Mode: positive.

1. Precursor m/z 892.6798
(184.0735, 100) <C5H15NO4P+>
Which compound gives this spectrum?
Fragments are those of a phosphatidylcholine. Mass fits PC 44:5, C52H94NO8P, as [M+H]+.

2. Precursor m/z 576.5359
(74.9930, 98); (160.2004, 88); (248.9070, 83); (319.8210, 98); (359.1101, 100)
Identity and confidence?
Unassigned.

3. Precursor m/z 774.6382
(184.0734, 100) <C5H15NO4P+>
What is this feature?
Lipid PC O-36:1 (C44H88NO7P, [M+H]+); chains and positions are not fixed.

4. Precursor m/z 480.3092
(284.8900, 4); (339.2893, 100) <C21H39O3+>
Best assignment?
LPE 18:1, C23H46NO7P, [M+H]+; lysophosphatidylethanolamine by its class-specific fragments.

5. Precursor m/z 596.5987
(106.9270, 3); (183.9232, 3); (311.2953, 21) <C20H39O2+>; (312.3257, 18) <C20H42NO+>; (315.3918, 3); (361.1930, 4)
(541.9948, 4); (596.5977, 100) <precursor>
Identity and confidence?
Composition C38H78NO3+; not identified further.

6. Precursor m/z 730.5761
(95.0857, 4); (97.1012, 4); (135.1169, 3); (307.3006, 3); (339.2894, 100) <C21H39O3+>; (367.3208, 3)
(392.2923, 25) <C20H43NO4P+>
What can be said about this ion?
Composition C41H81NO7P+; not identified further. Likely class: Glycerophospholipids.

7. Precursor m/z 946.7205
(73.9735, 4); (165.8943, 4); (188.8867, 4); (213.1526, 4); (252.2682, 5) <C17H34N+>; (264.2687, 100) <C18H34N+>
(282.2808, 5); (358.1000, 4); (383.6996, 4); (586.5930, 15) <C40H76NO+>; (588.6100, 4) <C40H78NO+>; (592.3312, 4)
(604.6028, 48) <C40H78NO2+>; (719.1300, 4)
Annotation?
C52H100NO13+; most likely C52H99NO13 as [M+H]+. No structure assigned.

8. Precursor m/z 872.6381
(175.9541, 4); (265.2538, 6) <C18H33O+>; (349.3458, 7) <C24H45O+>; (465.1966, 5); (542.4499, 5); (597.4741, 5) <C35H65O7+>
(687.6295, 100) <C45H83O4+>; (707.6190, 4) <C44H83O6+>; (774.5403, 47); (775.7783, 5)
Identity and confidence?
Fragments are those of a phosphatidylserine. Mass fits PS 42:2, C48H90NO10P, as [M+H]+.

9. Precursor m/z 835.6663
(75.9522, 5); (86.0967, 19) <C5H12N+>; (117.9142, 5); (218.7611, 5); (241.0475, 4); (296.8492, 5)
(432.1873, 6); (542.6818, 6); (652.6012, 100); (776.5941, 68) <C44H84NNaO6P+>; (835.6600, 28) <precursor>
Which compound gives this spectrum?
Lipid SM 42:2;O2 (C47H93N2O6P, [M+Na]+); chains and positions are not fixed.

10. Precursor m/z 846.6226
(141.8486, 4); (184.0731, 5); (307.9835, 3); (635.2987, 4); (661.6133, 100) <C43H81O4+>; (753.8414, 3)
Identity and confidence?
phosphatidylserine; PS 40:1; C46H88NO10P; [M+H]+.

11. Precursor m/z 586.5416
(59.9817, 3); (62.0619, 4); (264.2686, 6) <C18H34N+>; (313.2741, 100) <C19H37O3+>; (383.0109, 5); (431.7962, 5)
(551.5028, 52) <C35H67O4+>
Best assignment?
[M+NH4]+ of DG 16:0_16:0, C35H68O5 (rule-based lipid annotation).

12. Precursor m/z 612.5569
(85.1010, 6) <C6H13+>; (94.0449, 5); (97.1017, 6) <C7H13+>; (109.1014, 8) <C8H13+>; (112.1112, 5) <C7H14N+>; (164.9555, 5)
(166.8358, 6); (239.2369, 7) <C16H31O+>; (253.0481, 6); (264.2704, 11); (313.2744, 100) <C19H37O3+>; (339.2901, 88) <C21H39O3+>
(492.5644, 6); (577.5186, 89) <C37H69O4+>
Which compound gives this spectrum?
DG 16:0_18:1, C37H70O5, [M+NH4]+; diacylglycerol by its class-specific fragments.

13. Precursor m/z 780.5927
(68.9906, 4); (71.8967, 3); (93.0704, 4); (101.0848, 3); (107.0860, 4); (109.1012, 3)
(116.1438, 4) <C7H18N+>; (307.2994, 5) <C21H39O+>; (389.3050, 100) <C25H41O3+>; (392.2933, 32); (535.4340, 4)
What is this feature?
Composition C45H83NO7P+; not identified further.

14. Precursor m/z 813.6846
(184.0734, 100) <C5H15NO4P+>
Annotation?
C47H94N2O6P+; most likely C47H93N2O6P as [M+H]+. No structure assigned.

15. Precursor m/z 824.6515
(184.0735, 100) <C5H15NO4P+>; (683.5945, 7) <C45H79O4+>
Identity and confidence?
Level 3: PC O-40:4 | C48H90NO7P | [M+H]+.

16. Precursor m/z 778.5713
(59.0785, 7); (64.9579, 7); (116.1436, 100) <C7H18N+>; (120.9664, 14); (164.0083, 50) <C2H8NNaO4P+>; (307.3001, 9) <C21H39O+>
(391.0153, 9); (522.9815, 9); (735.5253, 41); (778.5632, 12)
Which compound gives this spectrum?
Lipid PE O-38:3 (C43H82NO7P, [M+Na]+); chains and positions are not fixed. This ion alone may not settle the call.

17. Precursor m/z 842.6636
(184.0735, 100) <C5H15NO4P+>
Which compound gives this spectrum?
C48H93NO8P+; most likely C48H92NO8P as [M+H]+. No structure assigned.

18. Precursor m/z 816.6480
(184.0735, 100) <C5H15NO4P+>
Identity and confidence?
C46H91NO8P+; most likely C46H90NO8P as [M+H]+. No structure assigned.

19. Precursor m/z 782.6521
(236.2359, 38); (264.2679, 100) <C18H34N+>; (391.3218, 74) <C25H43O3+>; (392.2915, 14) <C24H40O4+•>; (393.3370, 38) <C25H45O3+>; (477.1841, 10)
(590.5824, 14); (602.5856, 58) <C40H76NO2+>; (696.1223, 9); (782.6493, 11) <precursor>
Which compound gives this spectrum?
Fragments are those of a hexosylceramide. Mass fits HexCer 40:2;O2, C46H87NO8, as [M+H]+.

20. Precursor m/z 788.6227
(184.0734, 100) <C5H15NO4P+>; (185.0769, 10)
Annotation?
C44H87NO8P+; most likely C44H86NO8P as [M+H]+. No structure assigned.

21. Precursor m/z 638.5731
(95.0853, 4); (297.2553, 3); (313.2731, 17) <C19H37O3+>; (339.2896, 100) <C21H39O3+>; (364.3120, 3); (365.3059, 7) <C23H41O3+>
(391.2654, 4); (442.8017, 4); (449.5294, 3); (460.9774, 4); (492.3551, 4); (504.7532, 4)
(603.5345, 51) <C39H71O4+>; (620.5922, 4)
Best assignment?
diacylglycerol; DG 18:1_18:1; C39H72O5; [M+NH4]+.

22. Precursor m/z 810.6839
(252.2691, 6) <C17H34N+>; (264.2687, 100) <C18H34N+>; (282.2789, 9) <C18H36NO+>; (612.6080, 10) <C42H78NO+>; (614.6213, 3); (630.6186, 13) <C42H80NO2+>
(792.6707, 7) <C48H90NO7+>
Annotation?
Head-group and chain ions give hexosylceramide: HexCer 18:1;O2/24:1, C48H91NO8, [M+H]+.

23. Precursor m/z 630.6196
(252.2682, 10) <C17H34N+>; (264.2686, 100) <C18H34N+>; (282.2797, 14) <C18H36NO+>; (612.6080, 9) <C42H78NO+>; (630.6223, 13) <precursor>
Identity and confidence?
Fragments are those of a ceramide. Mass fits Cer 18:1;O2/24:1, C42H81NO3, as [M+H-H2O]+.

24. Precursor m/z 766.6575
(252.2686, 6) <C17H34N+>; (264.2686, 100) <C18H34N+>; (282.2796, 5) <C18H36NO+>; (586.5935, 7) <C40H76NO+>; (588.6041, 4); (604.6012, 5) <C40H78NO2+>
(766.6567, 10) <precursor>
Identity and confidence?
C46H88NO7+; most likely C46H89NO8 as [M+H-H2O]+. No structure assigned. Likely class: Sphingolipids.

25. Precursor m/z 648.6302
(252.2680, 11) <C17H34N+>; (264.2687, 100) <C18H34N+>; (282.2786, 7) <C18H36NO+>; (312.1571, 3); (344.2832, 3); (540.6702, 3)
(630.6140, 6)
What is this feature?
Lipid: Cer 18:1;O2/24:1 (C42H81NO3, [M+H]+).

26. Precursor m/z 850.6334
(81.0698, 7) <C6H9+>; (81.9399, 5); (83.0857, 6) <C6H11+>; (95.0858, 6) <C7H11+>; (184.0738, 54) <C5H15NO4P+>; (203.1803, 7) <C15H23+>
(423.3839, 60) <C27H51O3+>; (677.3547, 6); (709.6149, 100) <C47H81O4+>; (734.1758, 6); (785.7131, 6)
Which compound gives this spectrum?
Composition C49H89NO8P+; not identified further.

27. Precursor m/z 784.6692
(252.2682, 7) <C17H34N+>; (264.2687, 100) <C18H34N+>; (282.2789, 8) <C18H36NO+>; (586.5934, 8) <C40H76NO+>; (588.6061, 3); (604.6036, 17) <C40H78NO2+>
(766.6545, 8) <C46H88NO7+>
Best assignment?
Lipid: HexCer 18:1;O2/22:0 (C46H89NO8, [M+H]+).

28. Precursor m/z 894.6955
(184.0734, 100) <C5H15NO4P+>; (207.9980, 3)
What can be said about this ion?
Level 3: PC 44:4 | C52H96NO8P | [M+H]+.

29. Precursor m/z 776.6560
(184.0735, 100) <C5H15NO4P+>; (635.5904, 11); (776.6552, 3) <precursor>
What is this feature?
Level 3: PC O-36:0 | C44H90NO7P | [M+H]+. Only the total of carbons and double bonds is known.

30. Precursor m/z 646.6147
(250.2529, 8) <C17H32N+>; (262.2531, 100) <C18H32N+>; (264.2686, 9) <C18H34N+>; (280.2637, 20) <C18H34NO+>; (628.6006, 9) <C42H78NO2+>
What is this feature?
C42H80NO3+; most likely C42H79NO3 as [M+H]+. No structure assigned.

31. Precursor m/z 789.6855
(184.0735, 100) <C5H15NO4P+>
What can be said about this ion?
C45H94N2O6P+; most likely C45H93N2O6P as [M+H]+. No structure assigned.

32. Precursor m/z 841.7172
(184.0735, 100) <C5H15NO4P+>
Identity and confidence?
Level 3: SM 44:2;O2 | C49H97N2O6P | [M+H]+.

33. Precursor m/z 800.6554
(184.0734, 100) <C5H15NO4P+>; (659.6016, 12)
Which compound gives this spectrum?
Lipid: PC O-38:2 (C46H90NO7P, [M+H]+).

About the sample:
Organism or sample type: Homo sapiens
MS platform: Thermo Q Exactive Orbitrap
This injection: method: positive polarity, reversed-phase C18; strain: LNCaP AI; extract: butanol-methanol (1:1); material: LNCaP AI cells; chromatography: Reversed phase; Acquity CSH C18 (100 x 2.1mm, 1.7um)
Project: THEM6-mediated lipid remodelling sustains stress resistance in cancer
